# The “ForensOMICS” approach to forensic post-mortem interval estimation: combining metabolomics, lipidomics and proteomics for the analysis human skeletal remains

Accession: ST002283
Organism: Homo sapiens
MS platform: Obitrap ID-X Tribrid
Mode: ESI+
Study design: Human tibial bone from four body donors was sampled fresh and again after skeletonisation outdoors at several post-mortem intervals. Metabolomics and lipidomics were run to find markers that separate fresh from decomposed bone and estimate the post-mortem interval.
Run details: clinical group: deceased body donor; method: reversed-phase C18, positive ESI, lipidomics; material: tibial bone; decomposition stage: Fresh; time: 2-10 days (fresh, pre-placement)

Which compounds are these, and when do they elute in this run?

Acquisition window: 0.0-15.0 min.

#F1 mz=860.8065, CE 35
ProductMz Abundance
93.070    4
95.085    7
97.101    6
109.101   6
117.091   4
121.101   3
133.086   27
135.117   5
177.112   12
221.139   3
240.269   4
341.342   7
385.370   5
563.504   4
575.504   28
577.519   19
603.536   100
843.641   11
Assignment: Likely formula C55H102O5 ([M+NH4]+, ion C55H106NO5+). Class: Glycerolipids. Confidence 0.95. RT = 811 s

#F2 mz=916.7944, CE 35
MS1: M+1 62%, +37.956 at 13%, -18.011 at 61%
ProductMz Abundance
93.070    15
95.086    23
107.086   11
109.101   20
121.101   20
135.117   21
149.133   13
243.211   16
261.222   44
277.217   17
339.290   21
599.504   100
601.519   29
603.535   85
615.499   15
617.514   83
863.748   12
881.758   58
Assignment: Level 3: C57H102O7 | [M+NH4]+ | TG 54:4;O or isomer. Only the total of carbons and double bonds is known. Compound class: triacylglycerol. RT = 844 s

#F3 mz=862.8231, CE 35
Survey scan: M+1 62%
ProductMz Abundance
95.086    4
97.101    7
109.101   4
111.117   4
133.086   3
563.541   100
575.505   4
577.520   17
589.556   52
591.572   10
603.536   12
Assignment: Ion formula probably C55H108NO5+. RT = 817 s

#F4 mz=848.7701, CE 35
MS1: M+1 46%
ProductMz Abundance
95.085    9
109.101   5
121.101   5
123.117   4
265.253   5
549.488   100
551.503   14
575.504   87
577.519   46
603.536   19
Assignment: Level 3: TG 50:2 | C53H98O6 | [M+NH4]+. RT = 806 s

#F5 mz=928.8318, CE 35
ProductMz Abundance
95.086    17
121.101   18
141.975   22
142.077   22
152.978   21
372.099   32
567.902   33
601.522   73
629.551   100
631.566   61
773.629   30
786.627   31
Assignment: [M+NH4]+ of TG 56:4, C59H106O6 (rule-based lipid annotation). RT = 819 s

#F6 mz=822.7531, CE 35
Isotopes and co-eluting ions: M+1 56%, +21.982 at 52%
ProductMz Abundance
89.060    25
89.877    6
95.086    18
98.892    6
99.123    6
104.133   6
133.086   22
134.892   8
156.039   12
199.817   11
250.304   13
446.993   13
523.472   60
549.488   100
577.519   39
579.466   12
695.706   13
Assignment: Lipid: TG 48:1 (C51H96O6, [M+NH4]+). Only the total of carbons and double bonds is known. RT = 854 s

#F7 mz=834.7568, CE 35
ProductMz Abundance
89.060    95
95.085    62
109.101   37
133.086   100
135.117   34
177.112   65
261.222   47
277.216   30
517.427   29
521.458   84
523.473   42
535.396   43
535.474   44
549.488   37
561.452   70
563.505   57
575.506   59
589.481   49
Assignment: Lipid: TG 49:2 (C52H96O6, [M+NH4]+). Only the total of carbons and double bonds is known. RT = 840 s

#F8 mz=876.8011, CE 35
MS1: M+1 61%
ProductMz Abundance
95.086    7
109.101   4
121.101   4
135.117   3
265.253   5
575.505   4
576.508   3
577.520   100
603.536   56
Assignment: Level 3: TG 52:2 | C55H102O6 | [M+NH4]+. RT = 813 s

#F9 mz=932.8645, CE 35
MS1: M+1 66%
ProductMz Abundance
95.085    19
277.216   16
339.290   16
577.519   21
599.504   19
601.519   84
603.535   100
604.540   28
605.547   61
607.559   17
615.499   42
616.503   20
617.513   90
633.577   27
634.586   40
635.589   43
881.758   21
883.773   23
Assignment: [M+NH4]+ of TG 56:2, C59H110O6 (rule-based lipid annotation). RT = 830 s

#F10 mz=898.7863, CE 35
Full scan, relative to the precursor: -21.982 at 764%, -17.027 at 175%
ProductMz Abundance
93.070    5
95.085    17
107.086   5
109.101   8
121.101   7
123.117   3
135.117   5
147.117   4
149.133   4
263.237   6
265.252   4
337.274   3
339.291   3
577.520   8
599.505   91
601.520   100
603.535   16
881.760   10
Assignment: Likely formula C57H100O6 ([M+NH4]+, ion C57H104NO6+). Class: Glycerolipids. Confidence 0.98. RT = 830 s

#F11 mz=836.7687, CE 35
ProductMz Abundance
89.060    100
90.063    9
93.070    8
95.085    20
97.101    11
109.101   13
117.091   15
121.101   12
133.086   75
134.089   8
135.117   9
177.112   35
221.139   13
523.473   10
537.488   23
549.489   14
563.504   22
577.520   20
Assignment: [M+NH4]+ of TG 49:1, C52H98O6 (rule-based lipid annotation). RT = 831 s
